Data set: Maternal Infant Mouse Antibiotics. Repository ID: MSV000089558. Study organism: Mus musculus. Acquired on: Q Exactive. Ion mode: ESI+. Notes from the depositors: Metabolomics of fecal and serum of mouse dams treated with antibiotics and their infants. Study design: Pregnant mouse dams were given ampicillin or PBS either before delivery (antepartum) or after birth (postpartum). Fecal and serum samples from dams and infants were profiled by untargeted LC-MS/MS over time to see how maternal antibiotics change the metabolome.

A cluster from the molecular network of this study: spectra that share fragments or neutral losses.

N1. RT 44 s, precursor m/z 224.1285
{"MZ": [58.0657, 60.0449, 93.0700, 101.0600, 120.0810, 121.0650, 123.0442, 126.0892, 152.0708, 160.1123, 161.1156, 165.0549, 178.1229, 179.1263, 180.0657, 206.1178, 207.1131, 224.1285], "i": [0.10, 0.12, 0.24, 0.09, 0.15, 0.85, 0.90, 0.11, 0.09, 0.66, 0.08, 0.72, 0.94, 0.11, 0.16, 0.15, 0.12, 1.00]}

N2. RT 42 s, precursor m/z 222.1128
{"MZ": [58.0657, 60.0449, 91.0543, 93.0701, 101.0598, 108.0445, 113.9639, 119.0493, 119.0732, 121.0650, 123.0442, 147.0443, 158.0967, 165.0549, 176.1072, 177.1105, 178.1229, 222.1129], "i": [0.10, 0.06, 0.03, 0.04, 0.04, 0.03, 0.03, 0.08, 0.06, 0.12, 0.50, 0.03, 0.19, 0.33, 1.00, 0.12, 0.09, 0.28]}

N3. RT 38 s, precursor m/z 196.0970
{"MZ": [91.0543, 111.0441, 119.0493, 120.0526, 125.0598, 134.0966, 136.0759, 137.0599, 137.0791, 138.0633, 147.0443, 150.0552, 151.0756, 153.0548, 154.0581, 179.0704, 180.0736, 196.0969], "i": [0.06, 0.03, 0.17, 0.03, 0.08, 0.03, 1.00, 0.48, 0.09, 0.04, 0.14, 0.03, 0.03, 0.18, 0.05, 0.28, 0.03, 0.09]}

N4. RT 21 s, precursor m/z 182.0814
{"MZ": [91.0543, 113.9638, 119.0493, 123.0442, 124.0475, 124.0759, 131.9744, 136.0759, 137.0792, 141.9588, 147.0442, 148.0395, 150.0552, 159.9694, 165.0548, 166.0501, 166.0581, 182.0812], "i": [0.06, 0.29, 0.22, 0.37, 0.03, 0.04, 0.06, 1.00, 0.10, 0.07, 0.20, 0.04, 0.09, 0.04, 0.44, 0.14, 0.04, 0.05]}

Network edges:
N3 - N4: 14.0156 (+CH2)
N2 - N4: 40.0313 (+C3H4)
N1 - N2: 2.0157 (+H2)

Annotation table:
N3: Level 3: C10H13NO3 | [M+H]+ | Tyrosine methyl ester or isomer | COC(=O)C(N)Cc1ccc(O)cc1
N4: [M+H]+ of C9H11NO3. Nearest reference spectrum Tyrosine, NC(Cc1ccc(O)cc1)C(=O)O; the fit is partial, so an isomer is as likely.
N2: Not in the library, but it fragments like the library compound (CC(O)CNC(Cc1ccc(O)cc1)C(=O)O) offset by -18.0106 = -H2O. 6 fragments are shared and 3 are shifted. That gives C12H16NO3+. Treat the relationship as a lead only.
N1: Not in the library, but it fragments like a known compound (CC(O)CNC(Cc1ccc(O)cc1)C(=O)O) offset by -15.9949 = -O. (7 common, 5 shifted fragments) Likely C12H17NO3, observed as [M+H]+. The link is tentative.
